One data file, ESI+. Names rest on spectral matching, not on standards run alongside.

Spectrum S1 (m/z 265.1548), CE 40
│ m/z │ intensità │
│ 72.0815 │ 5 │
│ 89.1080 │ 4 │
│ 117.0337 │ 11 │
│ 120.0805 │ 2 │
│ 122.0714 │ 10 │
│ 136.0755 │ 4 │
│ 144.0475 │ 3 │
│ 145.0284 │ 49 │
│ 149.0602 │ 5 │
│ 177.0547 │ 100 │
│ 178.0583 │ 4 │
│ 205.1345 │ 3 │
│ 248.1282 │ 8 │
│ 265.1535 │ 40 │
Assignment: Tentative: Feruloylputrescine (C14H20N2O3, [M+H]+), COc1cc(C=CC(=O)NCCCCN)ccc1O, or a close isomer. Belongs to Phenylpropanoids and polyketides / Cinnamic acids and derivatives. It comes off at 5.1 min.
Peaks:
- 72.0815 C4H10N+
- 89.1080 C4H13N2+
- 117.0337 C8H5O+
- 145.0284 C9H5O2+
- 149.0602 C9H9O2+
- 177.0547 C10H9O3+
- 248.1282 C14H18NO3+
- 265.1535 C14H21N2O3+ precursor

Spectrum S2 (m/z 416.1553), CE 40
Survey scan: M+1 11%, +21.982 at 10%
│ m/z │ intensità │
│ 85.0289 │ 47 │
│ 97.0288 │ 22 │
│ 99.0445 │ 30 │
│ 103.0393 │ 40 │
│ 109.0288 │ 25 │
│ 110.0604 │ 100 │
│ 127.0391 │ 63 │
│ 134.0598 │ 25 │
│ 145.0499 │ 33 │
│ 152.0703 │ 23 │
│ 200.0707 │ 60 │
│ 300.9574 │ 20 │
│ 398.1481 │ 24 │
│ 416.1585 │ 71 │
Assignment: The ion is C18H26NO10+. Likely class: Saccharolipids. Estimated probability 1.00. It comes off at 5.1 min.
Peaks:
- 85.0289 C4H5O2+
- 97.0288 C5H5O2+
- 99.0445 C5H7O2+
- 103.0393 C4H7O3+
- 109.0288 C6H5O2+
- 110.0604 C6H8NO+
- 127.0391 C6H7O3+
- 134.0598 C8H8NO+
- 145.0499 C6H9O4+
- 152.0703 C8H10NO2+
- 200.0707 C12H10NO2+
- 416.1585 C18H26NO10+ precursor

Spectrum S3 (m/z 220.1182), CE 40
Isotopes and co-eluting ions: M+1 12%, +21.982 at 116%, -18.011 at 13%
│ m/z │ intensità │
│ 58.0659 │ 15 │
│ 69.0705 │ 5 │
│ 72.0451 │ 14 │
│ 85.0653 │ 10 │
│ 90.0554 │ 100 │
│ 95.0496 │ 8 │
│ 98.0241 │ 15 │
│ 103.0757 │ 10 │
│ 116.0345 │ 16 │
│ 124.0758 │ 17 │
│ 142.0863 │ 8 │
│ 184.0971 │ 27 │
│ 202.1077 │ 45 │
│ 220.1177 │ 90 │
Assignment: [M+H]+, C9H17NO5, CC(C)(CO)C(O)C(=O)NCCC(=O)O, pantothenic acid [level 2]. (Organooxygen compounds). It comes off at 5.1 min.
Peaks:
- 69.0705 C5H9+
- 72.0451 C3H6NO+
- 85.0653 C5H9O+
- 90.0554 C3H8NO2+
- 95.0496 C6H7O+
- 98.0241 C4H4NO2+
- 103.0757 C5H11O2+ (piece *C(O)C(C)(C)CO)
- 116.0345 C4H6NO3+ (piece *C(=O)NCCC(=O)O)
- 124.0758 C7H10NO+
- 142.0863 C7H12NO2+
- 184.0971 C9H14NO3+
- 202.1077 C9H16NO4+
- 220.1177 C9H18NO5+ precursor

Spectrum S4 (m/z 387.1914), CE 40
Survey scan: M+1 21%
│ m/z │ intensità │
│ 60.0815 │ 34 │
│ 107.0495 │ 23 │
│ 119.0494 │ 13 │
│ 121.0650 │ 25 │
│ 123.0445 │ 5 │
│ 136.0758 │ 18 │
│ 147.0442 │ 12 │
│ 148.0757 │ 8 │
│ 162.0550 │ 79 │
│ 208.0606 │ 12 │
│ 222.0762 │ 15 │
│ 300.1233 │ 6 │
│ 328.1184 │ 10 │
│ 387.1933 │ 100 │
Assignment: Likely formula C21H27N2O5 ([M]+, ion C21H27N2O5+). Likely class: Carboxylic acids and derivatives. Estimated probability 0.90. It comes off at 5.2 min.
Candidates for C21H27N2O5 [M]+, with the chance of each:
- C[N+](C)(C)C(Cc1ccc(O)cc1)C(=O)NC(Cc1ccc(O)cc1)C(=O)O (in silico), p=22%
- not listed, p=78%
Peaks:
- 60.0815 C3H10N+
- 107.0495 C7H7O+
- 119.0494 C8H7O+
- 121.0650 C8H9O+
- 123.0445 C7H7O2+
- 136.0758 C8H10NO+
- 147.0442 C9H7O2+
- 148.0757 C9H10NO+
- 162.0550 C9H8NO2+
- 208.0606 C10H10NO4+
- 222.0762 C11H12NO4+
- 300.1233 C17H18NO4+
- 328.1184 C18H18NO5+
- 387.1933 C21H27N2O5+ precursor

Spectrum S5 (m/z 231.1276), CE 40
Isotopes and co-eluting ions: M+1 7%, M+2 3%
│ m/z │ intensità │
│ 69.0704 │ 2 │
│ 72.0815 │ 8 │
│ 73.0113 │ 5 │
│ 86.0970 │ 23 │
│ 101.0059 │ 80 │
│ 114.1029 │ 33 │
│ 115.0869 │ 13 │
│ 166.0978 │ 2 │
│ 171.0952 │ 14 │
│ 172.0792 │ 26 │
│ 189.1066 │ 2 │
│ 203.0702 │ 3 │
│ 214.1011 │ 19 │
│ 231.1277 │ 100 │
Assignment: Likely formula C9H18N4OS ([M+H]+, ion C9H19N4OS+). Likely class: Carboxylic acids and derivatives. Estimated probability 0.99. It comes off at 5.2 min.
Candidates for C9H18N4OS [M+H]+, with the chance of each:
- CSC=CC(=O)NCCCCNC(=N)N (in silico), p=16%
- CSC=CC(=O)NC(=N)NCCCCN (in silico), p=4%
- not listed, p=80%
Peaks:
- 72.0815 C4H10N+
- 73.0113 C3H5S+
- 86.0970 C5H12N+
- 101.0059 C4H5OS+
- 114.1029 C5H12N3+
- 115.0869 C5H11N2O+
- 171.0952 C8H15N2S+
- 172.0792 C8H14NOS+
- 214.1011 C9H16N3OS+
- 231.1277 C9H19N4OS+ precursor

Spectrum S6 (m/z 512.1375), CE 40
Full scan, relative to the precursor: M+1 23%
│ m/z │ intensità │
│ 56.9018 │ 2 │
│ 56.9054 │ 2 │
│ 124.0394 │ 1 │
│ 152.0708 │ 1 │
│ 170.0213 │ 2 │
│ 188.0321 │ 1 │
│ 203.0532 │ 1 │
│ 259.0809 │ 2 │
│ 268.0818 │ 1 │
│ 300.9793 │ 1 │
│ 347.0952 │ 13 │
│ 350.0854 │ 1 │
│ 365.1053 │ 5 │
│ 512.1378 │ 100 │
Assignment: Likely formula C20H27NO13 ([M+Na]+, ion C20H27NNaO13+). Estimated probability 0.98. It comes off at 5.2 min.
Peaks:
- 124.0394 C6H6NO2+
- 152.0708 C8H10NO2+
- 170.0213 C8H5NNaO2+
- 188.0321 C8H7NNaO3+
- 203.0532 C6H12NaO6+
- 259.0809 C11H15O7+
- 268.0818 C12H14NO6+
- 347.0952 C12H20NaO10+
- 350.0854 C14H17NNaO8+
- 365.1053 C12H22NaO11+
- 512.1378 C20H27NNaO13+ precursor

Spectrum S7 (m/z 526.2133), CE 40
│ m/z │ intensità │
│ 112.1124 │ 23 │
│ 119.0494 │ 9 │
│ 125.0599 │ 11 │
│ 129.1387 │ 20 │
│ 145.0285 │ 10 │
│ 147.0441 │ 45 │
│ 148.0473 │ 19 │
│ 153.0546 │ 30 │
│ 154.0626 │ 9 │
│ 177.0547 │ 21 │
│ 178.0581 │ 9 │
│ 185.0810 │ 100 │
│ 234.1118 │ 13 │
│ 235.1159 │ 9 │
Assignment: The ion is C21H36NO14+. Estimated probability 0.99. It comes off at 5.2 min.
Peaks:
- 119.0494 C8H7O+
- 125.0599 C7H9O2+
- 145.0285 C9H5O2+
- 147.0441 C9H7O2+
- 153.0546 C8H9O3+
- 177.0547 C10H9O3+
- 185.0810 C9H13O4+

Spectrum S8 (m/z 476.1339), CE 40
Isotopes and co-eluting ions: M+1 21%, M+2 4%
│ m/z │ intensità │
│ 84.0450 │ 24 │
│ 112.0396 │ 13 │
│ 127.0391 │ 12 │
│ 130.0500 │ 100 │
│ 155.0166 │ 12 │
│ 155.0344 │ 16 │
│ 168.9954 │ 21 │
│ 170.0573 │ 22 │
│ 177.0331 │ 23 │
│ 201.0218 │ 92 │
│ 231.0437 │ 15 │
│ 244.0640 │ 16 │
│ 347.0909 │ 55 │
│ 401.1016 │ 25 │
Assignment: Likely formula C18H25N3O10S ([M+H]+, ion C18H26N3O10S+). Likely class: Carboxylic acids and derivatives. Estimated probability 0.97. It comes off at 5.2 min.
Peaks:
- 84.0450 C4H6NO+
- 112.0396 C5H6NO2+
- 127.0391 C6H7O3+
- 130.0500 C5H8NO3+
- 155.0166 C7H7O2S+
- 155.0344 C7H7O4+
- 168.9954 C7H5O3S+
- 170.0573 C6H8N3O3+
- 201.0218 C8H9O4S+
- 244.0640 C10H14NO4S+
- 347.0909 C13H19N2O7S+
- 401.1016 C16H21N2O8S+

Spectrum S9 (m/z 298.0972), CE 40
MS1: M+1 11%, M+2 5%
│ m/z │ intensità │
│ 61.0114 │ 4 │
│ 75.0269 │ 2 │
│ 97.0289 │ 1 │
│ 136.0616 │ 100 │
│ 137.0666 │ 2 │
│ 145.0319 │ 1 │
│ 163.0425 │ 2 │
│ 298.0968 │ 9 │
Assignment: [M+H]+, C11H15N5O3S, CSCC1OC(n2cnc3c(N)ncnc32)C(O)C1O, 5'-methylthioadenosine [level 2]. (5-deoxyribonucleosides). It comes off at 5.2 min.
Peaks:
- 61.0114 C2H5S+
- 75.0269 C3H7S+
- 97.0289 C5H5O2+
- 136.0616 C5H6N5+ protonated adenine
- 145.0319 C6H9O2S+
- 163.0425 C6H11O3S+ (piece *C1OC(CSC)C(O)C1O)
- 298.0968 C11H16N5O3S+ precursor

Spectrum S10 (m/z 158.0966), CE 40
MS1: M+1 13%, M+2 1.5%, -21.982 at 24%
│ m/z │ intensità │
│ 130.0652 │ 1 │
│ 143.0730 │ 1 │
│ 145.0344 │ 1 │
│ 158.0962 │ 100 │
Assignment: The ion is C11H12N+. Estimated probability 0.96. It comes off at 5.2 min.
Candidates, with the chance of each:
- 1-ethylquinolin-1-ium, CC[n+]1cccc2ccccc21 as [M]+, p=30%
- 3-[(E)-prop-1-enyl]-1H-indole, CC=Cc1c[nH]c2ccccc12 as [M+H]+, p=4%
- 2-methylidenespiro[1H-indole-3,1'-cyclopropane], C=C1Nc2ccccc2C12CC2 as [M+H]+, p=3%
- not listed, p=63%
Peaks:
- 130.0652 C9H8N+
- 143.0730 C10H9N+•
- 158.0962 C11H12N+ precursor

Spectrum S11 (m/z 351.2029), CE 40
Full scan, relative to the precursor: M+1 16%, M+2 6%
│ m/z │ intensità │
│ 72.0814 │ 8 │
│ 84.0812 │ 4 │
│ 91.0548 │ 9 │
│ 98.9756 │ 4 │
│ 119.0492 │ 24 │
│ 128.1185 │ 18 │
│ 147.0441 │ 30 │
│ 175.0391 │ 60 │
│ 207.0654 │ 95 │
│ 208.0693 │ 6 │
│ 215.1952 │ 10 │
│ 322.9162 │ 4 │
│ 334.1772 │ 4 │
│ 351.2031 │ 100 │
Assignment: Likely formula C17H26N4O4 ([M+H]+, ion C17H27N4O4+). Likely class: Cinnamic acids and derivatives. Estimated probability 0.81. It comes off at 5.2 min.
Candidates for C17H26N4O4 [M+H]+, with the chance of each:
- CNC(=N)NCCCCNC(=O)C=Cc1cc(OC)c(O)c(OC)c1 (in silico), p=11%
- not listed, p=89%
Peaks:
- 72.0814 C4H10N+
- 84.0812 C5H10N+
- 91.0548 C7H7+
- 119.0492 C8H7O+
- 128.1185 C6H14N3+
- 147.0441 C9H7O2+
- 175.0391 C10H7O3+
- 207.0654 C11H11O4+
- 334.1772 C17H24N3O4+
- 351.2031 C17H27N4O4+ precursor

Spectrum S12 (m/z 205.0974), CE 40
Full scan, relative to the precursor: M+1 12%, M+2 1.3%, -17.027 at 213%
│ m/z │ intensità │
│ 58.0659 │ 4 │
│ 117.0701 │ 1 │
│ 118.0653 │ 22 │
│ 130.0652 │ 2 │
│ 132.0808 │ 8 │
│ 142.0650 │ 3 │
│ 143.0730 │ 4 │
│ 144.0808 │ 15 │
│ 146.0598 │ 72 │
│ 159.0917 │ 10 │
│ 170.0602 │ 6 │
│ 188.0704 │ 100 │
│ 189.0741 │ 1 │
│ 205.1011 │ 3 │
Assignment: Tryptophan, C11H12N2O2, [M+H]+, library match (level 2). SMILES NC(Cc1c[nH]c2ccccc12)C(=O)O Ambiguous: O=C(O)CNCc1c[nH]c2ccccc12 fits too. Belongs to Organoheterocyclic compounds > Indoles and derivatives. It comes off at 5.2 min.
Peaks:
- 117.0701 C9H9+
- 118.0653 C8H8N+
- 130.0652 C9H8N+
- 132.0808 C9H10N+
- 142.0650 C10H8N+
- 144.0808 C10H10N+
- 146.0598 C9H8NO+
- 159.0917 C10H11N2+
- 170.0602 C11H8NO+
- 188.0704 C11H10NO2+

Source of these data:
Organism or sample type: Triticum aestivum
Instrument: Thermo Q Exactive HF-X Orbitrap
Sample: strain: Zhengmai 7698; method: positive polarity, C18; material: grain; extract: 80% methanol; cultivar: ZM7698; chromatography: Reversed phase; Thermo Hypersil GOLD C18 (100 x 2.1mm, 1.9um)
Title: Comparative untargeted metabolomics analysis the wheat grains in cultivars zhengmai 7698 and zhoumai 22
